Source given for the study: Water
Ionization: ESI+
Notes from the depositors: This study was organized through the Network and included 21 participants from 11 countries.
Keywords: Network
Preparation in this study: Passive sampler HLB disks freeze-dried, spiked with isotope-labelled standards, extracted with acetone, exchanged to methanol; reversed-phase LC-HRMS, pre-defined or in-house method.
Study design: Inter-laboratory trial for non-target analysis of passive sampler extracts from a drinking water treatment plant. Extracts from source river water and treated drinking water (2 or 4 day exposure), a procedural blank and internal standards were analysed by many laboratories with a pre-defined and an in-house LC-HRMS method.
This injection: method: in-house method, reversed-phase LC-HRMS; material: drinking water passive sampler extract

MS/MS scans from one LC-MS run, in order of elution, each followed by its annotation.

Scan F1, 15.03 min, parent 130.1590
57.0707,25 "C4H9+ (loss of C4H11N)"
58.0660,5 "C3H8N+ (loss of C5H12)"
72.0813,8 "C4H10N+ (loss of C4H10)"
74.0971,4 "C4H12N+ (loss of C4H8)"
85.1017,46 "C6H13+ (loss of C2H7N)"
86.1051,2
103.0870,7
130.1590,100 "C8H20N+ precursor"
Assignment: The ion is C8H20N+.

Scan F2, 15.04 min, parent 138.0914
56.9657,34
69.0454,23
81.0704,6 "C6H9+ (loss of C2H3NO)"
97.0651,6 "C6H9O+ (loss of C2H3N)"
99.1045,7
109.0524,64 "C6H7NO+•"
110.0604,100 "C6H8NO+ (loss of C2H4)"
111.0632,4
121.0397,49
121.0649,7 "C8H9O+ (loss of NH3)"
138.0911,70 "C8H12NO+ precursor"
Assignment: Ion C8H12NO+, likely [M+H]+ of C8H11NO; structure open.
Possible structures for C8H11NO [M+H]+ (probability): 15% 4-(ethylamino)phenol, CCNc1ccc(O)cc1 | 85% none of these

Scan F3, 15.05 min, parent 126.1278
58.0660,100 "C3H8N+ (loss of C5H8)"
84.9602,17
86.0969,24 "C5H12N+ (loss of C3H4)"
126.1277,30 "C8H16N+ precursor"
Assignment: The ion is C8H16N+. May be an in-source fragment.

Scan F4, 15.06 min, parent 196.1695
59.8888,38
63.9158,40
69.0704,92 "C5H9+ (loss of C7H13NO)"
74.0969,53 "C4H12N+ (loss of C8H10O)"
83.0861,94 "C6H11+ (loss of C6H11NO)"
91.0546,61 "C7H7+ (loss of C5H15NO)"
95.0861,60 "C7H11+ (loss of C5H11NO)"
106.9921,56
125.0028,53
153.1496,43
158.1535,100 "C9H20NO+ (loss of C3H2)"
Assignment: The ion is C12H22NO+.

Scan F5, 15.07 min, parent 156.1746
53.0394,9 "C4H5+ (loss of C6H17N)"
57.0706,9 "C4H9+ (loss of C6H13N)"
58.0658,13 "C3H8N+ (loss of C7H14)"
70.0657,9 "C4H8N+ (loss of C6H14)"
74.0606,8
74.0972,13 "C4H12N+ (loss of C6H10)"
84.0812,9 "C5H10N+ (loss of C5H12)"
90.9769,8
95.0496,40
95.0858,31
98.0967,4 "C6H12N+ (loss of C4H10)"
100.1126,14 "C6H14N+ (loss of C4H8)"
102.0918,19
105.0449,11
112.0760,9
125.0024,10
126.1278,100 "C8H16N+ (loss of C2H6)"
127.1310,5
140.1433,66 "C9H18N+ (loss of CH4)"
141.0003,22
141.1514,41
Assignment: The ion is C10H22N+.

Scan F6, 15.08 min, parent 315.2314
69.0704,8 "C5H9+"
81.0705,27 "C6H9+"
93.0703,49 "C7H9+"
94.0734,5
107.0858,12 "C8H11+"
109.1015,15 "C8H13+"
123.0443,8 "C7H7O2+ (loss of C14H24)"
123.1170,8 "C9H15+ (loss of C12H16O2)"
135.1167,57 "C10H15+ (loss of C11H16O2)"
136.1202,5
181.1217,18 "C11H17O2+ (loss of C10H14)"
193.1221,100 "C12H17O2+ (loss of C9H14)"
194.1256,17
207.1376,13 "C13H19O2+ (loss of C8H12)"
217.1215,5 "C14H17O2+ (loss of C7H14)"
221.1532,12 "C14H21O2+ (loss of C7H10)"
231.1367,10
233.1533,15 "C15H21O2+ (loss of C6H10)"
235.1692,22 "C15H23O2+ (loss of C6H8)"
247.1688,9 "C16H23O2+ (loss of C5H8)"
259.1687,42 "C17H23O2+ (loss of C4H8)"
260.1725,12
315.2314,85 "C21H31O2+ precursor"
Assignment: Ion C21H31O2+, likely [M+H]+ of C21H30O2; structure open.
Possible structures for C21H30O2 [M+H]+ (probability): 21% delta9-Tetrahydrocannabinol, CCCCCc1cc(O)c2c(c1)OC(C)(C)C1CCC(C)=CC21 | 19% Cannabidiol, C=C(C)C1CCC(C)=CC1c1c(O)cc(CCCCC)cc1O | 4% Isotetrahydrocannabinol, C=C(C)C1CCC2(C)CC1c1c(O)cc(CCCCC)cc1O2 | 4% C=C(C)C1CCC=C(C)C1c1c(O)cc(CCCCC)cc1O | 4% CC=CC1CCC(C)=CC1c1c(O)cc(CCCCC)cc1O | 48% none of these

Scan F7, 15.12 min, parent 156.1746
53.0394,1 "C4H5+ (loss of C6H17N)"
55.0550,2 "C4H7+ (loss of C6H15N)"
58.0659,8 "C3H8N+ (loss of C7H14)"
69.0705,2 "C5H9+ (loss of C5H13N)"
72.0814,4 "C4H10N+ (loss of C6H12)"
74.0970,2 "C4H12N+ (loss of C6H10)"
83.0860,1 "C6H11+ (loss of C4H11N)"
84.0814,1 "C5H10N+ (loss of C5H12)"
86.0968,1 "C5H12N+ (loss of C5H10)"
95.0495,3
95.0858,2
100.1123,2 "C6H14N+ (loss of C4H8)"
102.0915,1
125.0021,1
126.0914,1
126.1277,6 "C8H16N+ (loss of C2H6)"
140.1434,6 "C9H18N+ (loss of CH4)"
141.0002,2
141.1510,2
156.1745,100 "C10H22N+ precursor"
Assignment: The ion is C10H22N+.
Possible structures for C10H22N [M]+ (probability): 10% 1,1,4,4-tetramethylazepan-1-ium, CC1(C)CCC[N+](C)(C)CC1 | 4% 1,1,2,2,3,3-hexamethylpyrrolidin-1-ium, CC1(C)CC[N+](C)(C)C1(C)C | 86% none of these

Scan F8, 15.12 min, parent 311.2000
57.0707,5 "C4H9+"
71.0862,10 "C5H11+"
89.0602,5
99.0808,5 "C6H11O+"
195.1164,6 "C15H15+ (loss of C6H12O2)"
223.1115,100 "C16H15O+ (loss of C5H12O)"
224.1157,19
237.1270,5 "C17H17O+ (loss of C4H10O)"
241.1222,37 "C16H17O2+ (loss of C5H10)"
242.1255,4
293.1893,45 "C21H25O+ (loss of H2O)"
294.1940,12
311.1999,81 "C21H27O2+ precursor"
Assignment: [M+H]+ of C21H26O2: Cannabinol, CCCCCc1cc(O)c2c(c1)OC(C)(C)c1ccc(C)cc1-2, or an isomer much like it. Class: Benzopyrans.
Possible structures for C21H26O2 [M+H]+ (probability): 37% Cannabinol, CCCCCc1cc(O)c2c(c1)OC(C)(C)c1ccc(C)cc1-2 | 5% Cannabinodiol, C=C(C)c1ccc(C)cc1-c1c(O)cc(CCCCC)cc1O | 4% 6,6,10-trimethyl-3-pentylbenzo[c]chromen-1-ol, CCCCCc1cc(O)c2c(c1)OC(C)(C)c1cccc(C)c1-2 | 54% none of these

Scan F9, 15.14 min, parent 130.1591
57.0707,20 "C4H9+ (loss of C4H11N)"
58.0658,5 "C3H8N+ (loss of C5H12)"
72.0814,5 "C4H10N+ (loss of C4H10)"
74.0972,6 "C4H12N+ (loss of C4H8)"
85.1017,39 "C6H13+ (loss of C2H7N)"
103.0867,2
130.1590,100 "C8H20N+ precursor"
Assignment: The ion is C8H20N+.

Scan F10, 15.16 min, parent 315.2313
69.0704,9 "C5H9+"
81.0704,30 "C6H9+"
93.0703,46 "C7H9+"
107.0859,15 "C8H11+"
109.1013,18 "C8H13+"
111.0443,5 "C6H7O2+"
123.0440,8 "C7H7O2+ (loss of C14H24)"
123.1170,10 "C9H15+ (loss of C12H16O2)"
135.1167,53 "C10H15+ (loss of C11H16O2)"
136.1201,8
181.1221,19 "C11H17O2+ (loss of C10H14)"
193.1221,87 "C12H17O2+ (loss of C9H14)"
194.1258,9
207.1384,10 "C13H19O2+ (loss of C8H12)"
221.1536,14 "C14H21O2+ (loss of C7H10)"
231.1378,11 "C15H19O2+ (loss of C6H12)"
233.1534,17 "C15H21O2+ (loss of C6H10)"
235.1682,20
247.1688,7 "C16H23O2+ (loss of C5H8)"
259.1690,44 "C17H23O2+ (loss of C4H8)"
260.1726,6
297.2191,4
315.2313,100 "C21H31O2+ precursor"
Assignment: Ion C21H31O2+, likely [M+H]+ of C21H30O2; structure open.
Possible structures for C21H30O2 [M+H]+ (probability): 21% delta9-Tetrahydrocannabinol, CCCCCc1cc(O)c2c(c1)OC(C)(C)C1CCC(C)=CC21 | 19% Cannabidiol, C=C(C)C1CCC(C)=CC1c1c(O)cc(CCCCC)cc1O | 4% Isotetrahydrocannabinol, C=C(C)C1CCC2(C)CC1c1c(O)cc(CCCCC)cc1O2 | 4% C=C(C)C1CCC=C(C)C1c1c(O)cc(CCCCC)cc1O | 4% CC=CC1CCC(C)=CC1c1c(O)cc(CCCCC)cc1O | 48% none of these

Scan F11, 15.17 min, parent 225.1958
69.0456,6 "C3H5N2+ (loss of C10H20O)"
93.0701,5 "C7H9+ (loss of C6H16N2O)"
95.0605,4 "C5H7N2+ (loss of C8H18O)"
165.0544,8
207.1854,100 "C13H23N2+ (loss of H2O)"
208.1884,15
225.1956,52 "C13H25N2O+ precursor"
Assignment: Ion C13H25N2O+, likely [M+H]+ of C13H24N2O; structure open.
Possible structures for C13H24N2O [M+H]+ (probability): 36% 1-(1H-imidazol-2-yl)decan-1-ol, CCCCCCCCCC(O)c1ncc[nH]1 | 12% 1-(1H-imidazol-2-yl)decan-2-ol, CCCCCCCCC(O)Cc1ncc[nH]1 | 4% CCCCCCCCCC(O)c1cnc[nH]1 (in silico) | 48% none of these

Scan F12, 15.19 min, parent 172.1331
55.0550,5 "C4H7+ (loss of C5H11NO2)"
58.0660,22
59.0499,7 "C3H7O+ (loss of C6H11NO)"
67.0550,50 "C5H7+ (loss of C4H11NO2)"
72.0451,11
74.0607,88
83.0861,11 "C6H11+ (loss of C3H7NO2)"
86.0606,17
88.9531,8
89.0714,21
95.0858,6 "C7H11+ (loss of C2H7NO2)"
99.0807,31 "C6H11O+ (loss of C3H7NO)"
100.1124,56
101.1157,6
109.1014,100 "C8H13+ (loss of CH5NO2)"
110.1045,10
111.0805,5 "C7H11O+ (loss of C2H7NO)"
112.1123,6
119.0857,6 "C9H11+ (loss of 2 H2O + NH3)"
126.0913,24
130.1588,9
137.0961,7 "C9H13O+ (loss of H2O + NH3)"
140.1435,5
144.1383,8
148.9769,8
155.1066,13 "C9H15O2+ (loss of NH3)"
172.1330,18 "C9H18NO2+ precursor"
Assignment: The ion is C9H18NO2+.
